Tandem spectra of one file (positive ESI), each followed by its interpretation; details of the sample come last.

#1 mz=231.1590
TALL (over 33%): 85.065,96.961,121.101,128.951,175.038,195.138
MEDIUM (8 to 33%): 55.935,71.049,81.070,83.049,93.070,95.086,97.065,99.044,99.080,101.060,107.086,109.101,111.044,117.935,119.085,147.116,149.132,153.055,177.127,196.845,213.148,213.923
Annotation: The ion is C12H23O4+. Estimated probability 0.96. Retention time: 6.6 min.
Assigned peaks: 213.148 C12H21O3+ (loss of H2O); 195.138 C12H19O2+ (loss of 2 H2O); 177.127 C12H17O+ (loss of 3 H2O); 149.132 C11H17+ (loss of CH6O4); 147.116 C11H15+ (loss of CH8O4); 121.101 C9H13+ (loss of C3H10O4); 119.085 C9H11+ (loss of C3H12O4); 111.044 C6H7O2+ (loss of C6H16O2); 109.101 C8H13+ (loss of C4H10O4); 107.086 C8H11+ (loss of C4H12O4); 101.060 C5H9O2+ (loss of C7H14O2); 99.080 C6H11O+ (loss of C6H12O3); 99.044 C5H7O2+ (loss of C7H16O2); 97.065 C6H9O+ (loss of C6H14O3); 95.086 C7H11+ (loss of C5H12O4); 93.070 C7H9+ (loss of C5H14O4); 85.065 C5H9O+ (loss of C7H14O3); 83.049 C5H7O+ (loss of C7H16O3); 81.070 C6H9+ (loss of C6H14O4); 71.049 C4H7O+ (loss of C8H16O3)

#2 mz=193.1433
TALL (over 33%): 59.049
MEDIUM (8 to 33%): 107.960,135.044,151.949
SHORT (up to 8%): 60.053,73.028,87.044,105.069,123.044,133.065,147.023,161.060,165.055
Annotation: C9H21O4+; most likely C9H20O4 as [M+H]+. No structure assigned. Class: Organooxygen compounds. Estimated probability 0.95. Retention time: 3.4 min.
Possible structures for C9H20O4 [M+H]+ (probability): 26% 2-[2-(2-hydroxypropoxy)propoxy]propan-1-ol, CC(O)COC(C)COC(C)CO; 3% 3-[3-(3-hydroxypropoxy)propoxy]propan-1-ol, OCCCOCCCOCCCO; 71% something else
Assigned peaks: 59.049 C3H7O+ (loss of C6H14O3)

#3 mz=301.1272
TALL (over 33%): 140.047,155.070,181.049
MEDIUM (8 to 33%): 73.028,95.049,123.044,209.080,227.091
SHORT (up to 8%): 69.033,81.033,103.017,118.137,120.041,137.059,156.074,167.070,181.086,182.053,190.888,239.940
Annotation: C14H21O7+; most likely C14H20O7 as [M+H]+. No structure assigned. Class: Organooxygen compounds. Estimated probability 0.96. Retention time: 6.9 min.
Possible structures for C14H20O7 [M+H]+ (probability): 8% COc1cc(C(=O)CCO)cc(OC)c1OC(CO)CO (in silico); 6% COc1cc(C(=O)CCOCC(O)CO)cc(OC)c1O (in silico); 86% something else
Assigned peaks: 227.091 C11H15O5+ (loss of C3H6O2); 209.080 C11H13O4+ (loss of C3H8O3); 181.086 C10H13O3+ (loss of C4H8O4); 181.049 C9H9O4+ (loss of C5H12O3); 155.070 C8H11O3+ (loss of C6H10O4); 123.044 C7H7O2+ (loss of C7H14O5); 95.049 C6H7O+; 73.028 C3H5O2+

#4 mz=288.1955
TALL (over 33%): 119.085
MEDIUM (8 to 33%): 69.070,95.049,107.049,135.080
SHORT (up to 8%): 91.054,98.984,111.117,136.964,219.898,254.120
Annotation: C18H26NO2+; most likely C18H22O2 as [M+NH4]+. No structure assigned. Class: Benzene and substituted derivatives. Estimated probability 0.96. Retention time: 5.6 min.
Possible structures for C18H22O2 [M+NH4]+ (probability): 10% Dicumyl peroxide, CC(C)(OOC(C)(C)c1ccccc1)c1ccccc1; 90% something else
Assigned peaks: 135.080 C9H11O+ (loss of C9H15NO); 119.085 C9H11+ (loss of C9H15NO2); 111.117 C8H15+ (loss of C10H11NO2); 107.049 C7H7O+ (loss of C11H19NO); 95.049 C6H7O+ (loss of C12H19NO); 91.054 C7H7+ (loss of C11H19NO2); 69.070 C5H9+

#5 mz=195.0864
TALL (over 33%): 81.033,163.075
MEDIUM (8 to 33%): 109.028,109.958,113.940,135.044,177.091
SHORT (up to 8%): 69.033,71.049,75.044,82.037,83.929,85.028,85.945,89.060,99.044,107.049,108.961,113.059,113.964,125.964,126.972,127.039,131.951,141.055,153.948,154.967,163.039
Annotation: C7H15O6+; most likely C7H14O6 as [M+H]+. No structure assigned. Class: Organooxygen compounds. Estimated probability 0.99. Retention time: 6.3 min.
Possible structures for C7H14O6 [M+H]+ (probability): 21% Quebrachitol, COC1C(O)C(O)C(O)C(O)C1O; 79% something else
Assigned peaks: 141.055 C7H9O3+ (loss of 3 H2O); 109.028 C6H5O2+ (loss of CH10O4); 89.060 C4H9O2+ (loss of C3H6O4); 85.028 C4H5O2+ (loss of C3H10O4); 81.033 C5H5O+ (loss of C2H10O5); 71.049 C4H7O+ (loss of C3H8O5); 69.033 C4H5O+ (loss of C3H10O5)

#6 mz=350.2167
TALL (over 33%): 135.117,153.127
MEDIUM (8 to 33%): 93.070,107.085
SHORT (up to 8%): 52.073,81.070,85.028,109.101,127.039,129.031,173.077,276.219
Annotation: C16H32NO7+; most likely C16H28O7 as [M+NH4]+. No structure assigned. Estimated probability 0.97. Retention time: 5.3 min.
Assigned peaks: 276.219 C14H30NO4+ (loss of C2H2O3); 153.127 C10H17O+ (loss of C6H15NO6); 135.117 C10H15+; 127.039 C6H7O3+; 109.101 C8H13+; 107.085 C8H11+; 93.070 C7H9+; 85.028 C4H5O2+; 81.070 C6H9+

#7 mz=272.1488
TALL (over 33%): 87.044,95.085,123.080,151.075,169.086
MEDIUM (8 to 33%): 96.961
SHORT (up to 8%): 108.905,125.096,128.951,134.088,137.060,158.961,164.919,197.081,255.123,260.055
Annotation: The ion is C13H22NO5+. Estimated probability 0.91. Retention time: 5.2 min.
Assigned peaks: 255.123 C13H19O5+ (loss of NH3); 169.086 C9H13O3+ (loss of C4H9NO2); 151.075 C9H11O2+ (loss of C4H11NO3); 137.060 C8H9O2+ (loss of C5H13NO3); 123.080 C8H11O+ (loss of C5H11NO4); 95.085 C7H11+ (loss of C6H11NO5); 87.044 C4H7O2+ (loss of C9H15NO3)

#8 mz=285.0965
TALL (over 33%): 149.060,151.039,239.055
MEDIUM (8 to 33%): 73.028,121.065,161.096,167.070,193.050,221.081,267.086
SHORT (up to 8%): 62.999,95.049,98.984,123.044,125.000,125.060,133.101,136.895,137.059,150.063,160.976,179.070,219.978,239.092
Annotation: Ion formula probably C13H17O7+. Estimated probability 0.81. Retention time: 6.4 min.
Assigned peaks: 267.086 C13H15O6+ (loss of H2O); 239.092 C12H15O5+ (loss of CH2O2); 239.055 C11H11O6+ (loss of C2H6O); 221.081 C12H13O4+ (loss of CH2O2 + H2O); 193.050 C10H9O4+ (loss of C3H8O3); 179.070 C10H11O3+ (loss of C3H6O4); 167.070 C9H11O3+ (loss of C4H6O4); 161.096 C11H13O+ (loss of C2H4O6); 151.039 C8H7O3+ (loss of C5H10O4); 149.060 C9H9O2+ (loss of C4H8O5); 121.065 C8H9O+ (loss of C5H8O6); 73.028 C3H5O2+

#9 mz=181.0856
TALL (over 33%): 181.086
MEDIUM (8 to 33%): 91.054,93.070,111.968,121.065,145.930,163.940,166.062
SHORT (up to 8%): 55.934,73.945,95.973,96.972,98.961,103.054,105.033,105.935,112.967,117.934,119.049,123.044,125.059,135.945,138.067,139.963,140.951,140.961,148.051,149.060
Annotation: The ion is C10H13O3+. Estimated probability 0.98. Retention time: 6.4 min.
Assigned peaks: 181.086 C10H13O3+ precursor; 149.060 C9H9O2+ (loss of CH4O); 125.059 C7H9O2+ (loss of C3H4O); 123.044 C7H7O2+ (loss of C3H6O); 121.065 C8H9O+ (loss of C2H4O2); 119.049 C8H7O+ (loss of C2H6O2); 105.033 C7H5O+ (loss of C3H8O2); 103.054 C8H7+ (loss of C2H6O3); 93.070 C7H9+ (loss of C3H4O3); 91.054 C7H7+ (loss of C3H6O3)

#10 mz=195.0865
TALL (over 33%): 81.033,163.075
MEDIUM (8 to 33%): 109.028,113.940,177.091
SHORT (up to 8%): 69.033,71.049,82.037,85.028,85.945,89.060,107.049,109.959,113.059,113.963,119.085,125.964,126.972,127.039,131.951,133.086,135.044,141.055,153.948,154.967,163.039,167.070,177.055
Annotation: C7H15O6+; most likely C7H14O6 as [M+H]+. No structure assigned. Class: Organooxygen compounds. Estimated probability 0.99. Retention time: 4.8 min.
Possible structures for C7H14O6 [M+H]+ (probability): 21% Quebrachitol, COC1C(O)C(O)C(O)C(O)C1O; 79% something else
Assigned peaks: 141.055 C7H9O3+ (loss of 3 H2O); 127.039 C6H7O3+ (loss of CH8O3); 109.028 C6H5O2+ (loss of CH10O4); 89.060 C4H9O2+ (loss of C3H6O4); 85.028 C4H5O2+ (loss of C3H10O4); 81.033 C5H5O+ (loss of C2H10O5); 71.049 C4H7O+ (loss of C3H8O5)

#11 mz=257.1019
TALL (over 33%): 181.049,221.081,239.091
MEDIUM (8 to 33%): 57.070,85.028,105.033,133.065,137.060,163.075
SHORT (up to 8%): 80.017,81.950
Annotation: C12H17O6+; most likely C12H16O6 as [M+H]+. No structure assigned. Estimated probability 0.94. Retention time: 5.9 min.
Assigned peaks: 239.091 C12H15O5+ (loss of H2O); 221.081 C12H13O4+ (loss of 2 H2O); 181.049 C9H9O4+ (loss of C3H8O2); 163.075 C10H11O2+ (loss of C2H6O4); 137.060 C8H9O2+ (loss of C4H8O4); 133.065 C9H9O+ (loss of C3H8O5); 105.033 C7H5O+ (loss of C5H12O5); 85.028 C4H5O2+ (loss of C8H12O4); 57.070 C4H9+

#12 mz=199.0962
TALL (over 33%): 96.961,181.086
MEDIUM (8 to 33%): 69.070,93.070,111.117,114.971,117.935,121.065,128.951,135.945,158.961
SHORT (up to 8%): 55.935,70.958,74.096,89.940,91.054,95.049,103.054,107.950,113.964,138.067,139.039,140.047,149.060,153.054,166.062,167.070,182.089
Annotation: C10H15O4+; most likely C10H14O4 as [M+H]+. No structure assigned. Class: Phenols. Estimated probability 0.99. Retention time: 6.0 min.
Assigned peaks: 181.086 C10H13O3+ (loss of H2O); 167.070 C9H11O3+ (loss of CH4O); 149.060 C9H9O2+ (loss of CH6O2); 139.039 C7H7O3+ (loss of C3H8O); 121.065 C8H9O+ (loss of C2H6O3); 111.117 C8H15+ (loss of C2O4); 93.070 C7H9+ (loss of C3H6O4); 91.054 C7H7+ (loss of C3H8O4); 69.070 C5H9+ (loss of C5H6O4)

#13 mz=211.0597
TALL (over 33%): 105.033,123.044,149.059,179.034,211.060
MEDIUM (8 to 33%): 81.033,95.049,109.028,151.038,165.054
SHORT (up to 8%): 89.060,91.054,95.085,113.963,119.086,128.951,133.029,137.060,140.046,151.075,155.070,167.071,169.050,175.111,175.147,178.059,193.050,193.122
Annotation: C10H11O5+; most likely C10H10O5 as [M+H]+. No structure assigned. Estimated probability 0.95. Retention time: 5.8 min.
Assigned peaks: 211.060 C10H11O5+ precursor; 193.050 C10H9O4+ (loss of H2O); 179.034 C9H7O4+ (loss of CH4O); 169.050 C8H9O4+ (loss of C2H2O); 167.071 C9H11O3+ (loss of CO2); 165.054 C9H9O3+ (loss of CH2O2); 155.070 C8H11O3+ (loss of C2O2); 151.038 C8H7O3+ (loss of C2H4O2); 149.059 C9H9O2+ (loss of CH2O3); 137.060 C8H9O2+ (loss of C2H2O3); 133.029 C8H5O2+ (loss of C2H6O3); 123.044 C7H7O2+ (loss of C3H4O3); 109.028 C6H5O2+ (loss of C4H6O3); 105.033 C7H5O+ (loss of C3H6O4); 95.085 C7H11+ (loss of C3O5); 95.049 C6H7O+ (loss of C4H4O4); 91.054 C7H7+ (loss of C3H4O5); 81.033 C5H5O+ (loss of C5H6O4)

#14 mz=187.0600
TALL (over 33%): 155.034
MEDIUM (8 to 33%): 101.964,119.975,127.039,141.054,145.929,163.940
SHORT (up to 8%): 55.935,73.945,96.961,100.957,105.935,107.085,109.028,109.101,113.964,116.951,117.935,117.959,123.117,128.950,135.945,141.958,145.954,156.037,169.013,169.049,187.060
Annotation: C8H11O5+; most likely C8H10O5 as [M+H]+. No structure assigned. Estimated probability 0.98. Retention time: 5.1 min.
Possible structures for C8H10O5 [M+H]+ (probability): 32% methyl 2-(3-methoxy-5-oxo-2H-furan-2-yl)acetate, COC(=O)CC1OC(=O)C=C1OC; 4% methyl 5-hydroxy-4,5-dimethyl-2-oxofuran-3-carboxylate, COC(=O)C1=C(C)C(C)(O)OC1=O; 64% something else
Assigned peaks: 187.060 C8H11O5+ precursor; 169.049 C8H9O4+ (loss of H2O); 155.034 C7H7O4+ (loss of CH4O); 141.054 C7H9O3+ (loss of CH2O2); 127.039 C6H7O3+ (loss of C2H4O2)

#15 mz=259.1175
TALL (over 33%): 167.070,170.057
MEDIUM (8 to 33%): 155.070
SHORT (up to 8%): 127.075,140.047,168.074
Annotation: C12H19O6+; most likely C12H18O6 as [M+H]+. No structure assigned. Class: Benzene and substituted derivatives. Estimated probability 1.00. Retention time: 4.6 min.
Possible structures for C12H18O6 [M+H]+ (probability): 30% 3-[4-(hydroxymethyl)-2,6-dimethoxyphenoxy]propane-1,2-diol, COc1cc(CO)cc(OC)c1OCC(O)CO; 6% COc1cc(CO)cc(OC)c1OC(CO)CO (in silico); 64% something else
Assigned peaks: 167.070 C9H11O3+ (loss of C3H8O3); 155.070 C8H11O3+ (loss of C4H8O3)

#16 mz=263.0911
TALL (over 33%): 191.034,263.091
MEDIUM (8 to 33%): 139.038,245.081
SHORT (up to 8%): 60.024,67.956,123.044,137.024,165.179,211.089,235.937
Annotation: Ion formula probably C14H15O5+. Estimated probability 0.73. Retention time: 3.5 min.
Possible structures for C14H14O5 [M+H]+ (probability): 11% 3-(6-but-3-enoxy-1,3-benzodioxol-5-yl)prop-2-enoic acid, C=CCCOc1cc2c(cc1C=CC(=O)O)OCO2; 4% Celereoin, CC(C)(O)C1Cc2c(cc3oc(=O)ccc3c2O)O1; 85% something else
Assigned peaks: 263.091 C14H15O5+ precursor; 245.081 C14H13O4+ (loss of H2O); 191.034 C10H7O4+ (loss of C4H8O); 139.038 C7H7O3+ (loss of C7H8O2); 137.024 C7H5O3+ (loss of C7H10O2); 123.044 C7H7O2+ (loss of C7H8O3)

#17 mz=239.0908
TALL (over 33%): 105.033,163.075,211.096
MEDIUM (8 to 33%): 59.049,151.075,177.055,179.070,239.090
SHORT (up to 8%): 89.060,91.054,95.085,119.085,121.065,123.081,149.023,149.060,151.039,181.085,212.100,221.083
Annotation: C12H15O5+; most likely C12H14O5 as [M+H]+. No structure assigned. Estimated probability 0.95. Retention time: 6.5 min.
Assigned peaks: 239.090 C12H15O5+ precursor; 211.096 C11H15O4+ (loss of CO); 181.085 C10H13O3+ (loss of C2H2O2); 179.070 C10H11O3+ (loss of C2H4O2); 177.055 C10H9O3+ (loss of C2H6O2); 163.075 C10H11O2+ (loss of C2H4O3); 151.075 C9H11O2+ (loss of C3H4O3); 105.033 C7H5O+ (loss of C5H10O4); 59.049 C3H7O+ (loss of C9H8O4)

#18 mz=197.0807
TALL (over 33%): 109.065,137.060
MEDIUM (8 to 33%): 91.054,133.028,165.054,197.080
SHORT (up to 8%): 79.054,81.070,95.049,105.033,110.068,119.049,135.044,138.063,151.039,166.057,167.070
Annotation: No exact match. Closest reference: 2,6-Dimethoxy-4-methylphenol, COc1cc(C)cc(OC)c1O ([M+H]+ 169.0859), shifted by +27.9949 (+CO). Formula C10H12O4, [M+H]+. The link is tentative. Retention time: 5.1 min.
Assigned peaks: 197.080 C10H13O4+ precursor; 165.054 C9H9O3+ (loss of CH4O); 137.060 C8H9O2+ (loss of C2H4O2); 135.044 C8H7O2+ (loss of C2H6O2); 119.049 C8H7O+ (loss of C2H6O3); 109.065 C7H9O+ (loss of C3H4O3); 95.049 C6H7O+ (loss of C4H6O3); 91.054 C7H7+ (loss of C3H6O4); 81.070 C6H9+ (loss of C4H4O4); 79.054 C6H7+ (loss of C4H6O4)

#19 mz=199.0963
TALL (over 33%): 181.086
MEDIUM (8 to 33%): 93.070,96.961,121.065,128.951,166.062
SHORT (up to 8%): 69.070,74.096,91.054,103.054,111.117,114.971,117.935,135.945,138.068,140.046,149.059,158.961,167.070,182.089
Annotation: C10H15O4+; most likely C10H14O4 as [M+H]+. No structure assigned. Class: Phenols. Estimated probability 0.99. Retention time: 6.4 min.
Assigned peaks: 181.086 C10H13O3+ (loss of H2O); 149.059 C9H9O2+ (loss of CH6O2); 121.065 C8H9O+ (loss of C2H6O3); 93.070 C7H9+ (loss of C3H6O4); 91.054 C7H7+ (loss of C3H8O4); 69.070 C5H9+ (loss of C5H6O4)

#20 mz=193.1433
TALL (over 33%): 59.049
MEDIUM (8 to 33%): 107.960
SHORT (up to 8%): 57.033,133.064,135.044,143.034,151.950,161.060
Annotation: C9H21O4+; most likely C9H20O4 as [M+H]+. No structure assigned. Class: Organooxygen compounds. Estimated probability 0.96. Retention time: 4.0 min.
Possible structures for C9H20O4 [M+H]+ (probability): 26% 2-[2-(2-hydroxypropoxy)propoxy]propan-1-ol, CC(O)COC(C)COC(C)CO; 3% 3-[3-(3-hydroxypropoxy)propoxy]propan-1-ol, OCCCOCCCOCCCO; 71% something else
Assigned peaks: 59.049 C3H7O+ (loss of C6H14O3)

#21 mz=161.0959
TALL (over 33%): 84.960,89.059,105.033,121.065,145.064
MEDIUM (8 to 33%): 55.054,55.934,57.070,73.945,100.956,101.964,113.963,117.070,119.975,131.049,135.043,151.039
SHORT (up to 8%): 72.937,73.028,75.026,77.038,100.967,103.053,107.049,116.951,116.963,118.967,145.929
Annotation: The ion is C11H13O+. Estimated probability 0.94. Retention time: 3.5 min.
Assigned peaks: 145.064 C10H9O+ (loss of CH4); 131.049 C9H7O+ (loss of C2H6); 121.065 C8H9O+ (loss of C3H4); 117.070 C9H9+ (loss of C2H4O); 107.049 C7H7O+ (loss of C4H6); 105.033 C7H5O+ (loss of C4H8); 103.053 C8H7+ (loss of C3H6O); 77.038 C6H5+ (loss of C5H8O); 57.070 C4H9+ (loss of C7H4O); 55.054 C4H7+ (loss of C7H6O)

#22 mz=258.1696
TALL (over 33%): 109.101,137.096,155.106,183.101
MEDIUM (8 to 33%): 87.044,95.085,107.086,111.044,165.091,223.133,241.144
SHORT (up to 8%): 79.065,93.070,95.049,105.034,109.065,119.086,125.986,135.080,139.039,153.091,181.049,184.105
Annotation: C13H24NO4+; most likely C13H20O4 as [M+NH4]+. No structure assigned. Estimated probability 0.98. Retention time: 4.1 min.
Assigned peaks: 241.144 C13H21O4+ (loss of NH3); 223.133 C13H19O3+ (loss of H2O + NH3); 183.101 C10H15O3+ (loss of C3H9NO); 165.091 C10H13O2+ (loss of C3H11NO2); 155.106 C9H15O2+ (loss of C4H9NO2); 137.096 C9H13O+ (loss of C4H11NO3); 135.080 C9H11O+ (loss of C4H13NO3); 119.086 C9H11+ (loss of C4H13NO4); 111.044 C6H7O2+ (loss of C7H17NO2); 109.101 C8H13+ (loss of C5H11NO4); 109.065 C7H9O+ (loss of C6H15NO3); 107.086 C8H11+ (loss of C5H13NO4); 95.085 C7H11+ (loss of C6H13NO4); 95.049 C6H7O+ (loss of C7H17NO3); 87.044 C4H7O2+ (loss of C9H17NO2)

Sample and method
Listed for the study as a whole: Bacteria, Fungi
MS platform: Q Exactive Plus
Extract: 50% methanol soak
Material: wood shavings extract
Method: reverse phase LC-MS/MS, Q Exactive Plus
Data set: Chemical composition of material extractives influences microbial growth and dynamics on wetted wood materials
